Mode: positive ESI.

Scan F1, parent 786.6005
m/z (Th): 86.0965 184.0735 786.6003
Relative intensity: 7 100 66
Main product ions: 184.0735 C5H15NO4P+, 86.0965 C5H12N+. The ion is C44H85NO8P+. Confidence 1.00.

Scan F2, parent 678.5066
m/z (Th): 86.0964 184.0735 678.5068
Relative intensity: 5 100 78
Ion C36H73NO8P+, likely [M+H]+ of C36H72NO8P; structure open. Confidence 1.00.

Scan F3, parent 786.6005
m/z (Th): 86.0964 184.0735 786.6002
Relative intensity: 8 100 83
Fragment formulas: 184.0735 C5H15NO4P+, 86.0964 C5H12N+. The ion is C44H85NO8P+. Confidence 1.00.

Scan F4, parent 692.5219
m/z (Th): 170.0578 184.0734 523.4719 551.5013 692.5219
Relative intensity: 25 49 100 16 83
Fragments: 523.4719 C33H63O4+, 184.0734 C5H15NO4P+, 170.0578 C4H13NO4P+. The ion is C37H75NO8P+. Class: Glycerophospholipids. Confidence 0.99.

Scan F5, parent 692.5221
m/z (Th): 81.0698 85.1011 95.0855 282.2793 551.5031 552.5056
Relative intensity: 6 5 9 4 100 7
Fragments: 551.5031 C35H67O4+, 95.0855 C7H11+, 81.0698 C6H9+. phosphatidylethanolamine; PE 32:0; C37H74NO8P; [M+H]+.

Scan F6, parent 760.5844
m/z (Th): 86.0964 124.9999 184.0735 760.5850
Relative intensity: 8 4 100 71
Fragments: 184.0735 C5H15NO4P+, 124.9999 C2H6O4P+, 86.0964 C5H12N+. Ion C42H83NO8P+, likely [M+H]+ of C42H82NO8P; structure open. Class: Glycerophospholipids. Confidence 0.94.

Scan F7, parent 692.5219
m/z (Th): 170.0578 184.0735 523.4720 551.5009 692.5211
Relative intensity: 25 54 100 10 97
Fragment formulas: 523.4720 C33H63O4+, 184.0735 C5H15NO4P+. The ion is C37H75NO8P+. Confidence 0.99.

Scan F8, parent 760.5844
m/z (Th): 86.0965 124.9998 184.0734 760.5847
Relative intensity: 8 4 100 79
Main product ions: 184.0734 C5H15NO4P+, 124.9998 C2H6O4P+, 86.0965 C5H12N+. Ion C42H83NO8P+, likely [M+H]+ of C42H82NO8P; structure open. Class: Glycerophospholipids. Confidence 0.94.

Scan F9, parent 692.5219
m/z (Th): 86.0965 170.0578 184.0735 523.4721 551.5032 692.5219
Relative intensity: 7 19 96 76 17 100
Peaks explained: 551.5032 C35H67O4+, 523.4721 C33H63O4+, 184.0735 C5H15NO4P+, 170.0578 C4H13NO4P+. The ion is C37H75NO8P+. Confidence 0.99.

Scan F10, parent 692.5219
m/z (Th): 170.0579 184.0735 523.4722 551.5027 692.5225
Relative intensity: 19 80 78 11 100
Fragment formulas: 523.4722 C33H63O4+, 184.0735 C5H15NO4P+. The ion is C37H75NO8P+. Confidence 0.99.

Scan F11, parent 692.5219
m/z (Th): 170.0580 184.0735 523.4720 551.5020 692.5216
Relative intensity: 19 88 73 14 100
Fragment formulas: 551.5020 C35H67O4+, 523.4720 C33H63O4+, 184.0735 C5H15NO4P+, 170.0580 C4H13NO4P+. The ion is C37H75NO8P+. Confidence 0.99.

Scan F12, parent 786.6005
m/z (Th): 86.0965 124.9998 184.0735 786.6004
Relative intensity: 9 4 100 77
Main product ions: 184.0735 C5H15NO4P+, 124.9998 C2H6O4P+, 86.0965 C5H12N+. The ion is C44H85NO8P+. Class: Glycerophospholipids. Confidence 1.00.

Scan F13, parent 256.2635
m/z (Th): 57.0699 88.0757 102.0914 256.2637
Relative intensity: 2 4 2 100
Main product ions: 102.0914 C5H12NO+, 88.0757 C4H10NO+, 57.0699 C4H9+. Ion C16H34NO+, likely [M+H]+ of C16H33NO; structure open. Confidence 0.98.
Candidates for C16H33NO [M+H]+, with the chance of each: 0.44 Palmitamide, CCCCCCCCCCCCCCCC(N)=O; 0.04 4-Dodecylmorpholine, CCCCCCCCCCCCN1CCOCC1; 0.52 other

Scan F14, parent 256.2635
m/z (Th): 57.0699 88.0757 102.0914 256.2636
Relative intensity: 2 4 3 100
Peaks explained: 102.0914 C5H12NO+, 88.0757 C4H10NO+, 57.0699 C4H9+. Ion C16H34NO+, likely [M+H]+ of C16H33NO; structure open. Confidence 0.98.
Candidates for C16H33NO [M+H]+, with the chance of each: 0.44 Palmitamide, CCCCCCCCCCCCCCCC(N)=O; 0.04 4-Dodecylmorpholine, CCCCCCCCCCCCN1CCOCC1; 0.52 other

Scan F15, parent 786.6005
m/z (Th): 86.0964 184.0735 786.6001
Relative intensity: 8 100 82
Assigned ions: 184.0735 C5H15NO4P+, 86.0964 C5H12N+. The ion is C44H85NO8P+. Class: Glycerophospholipids. Confidence 1.00.

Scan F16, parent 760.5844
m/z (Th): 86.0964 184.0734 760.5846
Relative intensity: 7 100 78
Fragment formulas: 184.0734 C5H15NO4P+, 86.0964 C5H12N+. Ion C42H83NO8P+, likely [M+H]+ of C42H82NO8P; structure open. Confidence 0.94.

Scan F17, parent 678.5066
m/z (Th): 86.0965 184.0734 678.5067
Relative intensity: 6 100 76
Fragment formulas: 184.0734 C5H15NO4P+, 86.0965 C5H12N+. Ion C36H73NO8P+, likely [M+H]+ of C36H72NO8P; structure open. Confidence 1.00.

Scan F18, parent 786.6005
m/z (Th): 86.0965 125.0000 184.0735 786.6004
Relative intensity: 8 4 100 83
Fragments: 184.0735 C5H15NO4P+, 125.0000 C2H6O4P+, 86.0965 C5H12N+. The ion is C44H85NO8P+. Confidence 1.00.

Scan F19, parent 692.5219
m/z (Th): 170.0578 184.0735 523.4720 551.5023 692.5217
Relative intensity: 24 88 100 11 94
Assigned ions: 523.4720 C33H63O4+, 184.0735 C5H15NO4P+. The ion is C37H75NO8P+. Class: Glycerophospholipids. Confidence 0.99.

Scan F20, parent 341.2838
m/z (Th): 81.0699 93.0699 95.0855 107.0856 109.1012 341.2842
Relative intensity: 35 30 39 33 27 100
Assigned ions: 95.0855 C7H11+, 81.0699 C6H9+. The ion is C24H37O+. Confidence 0.99.
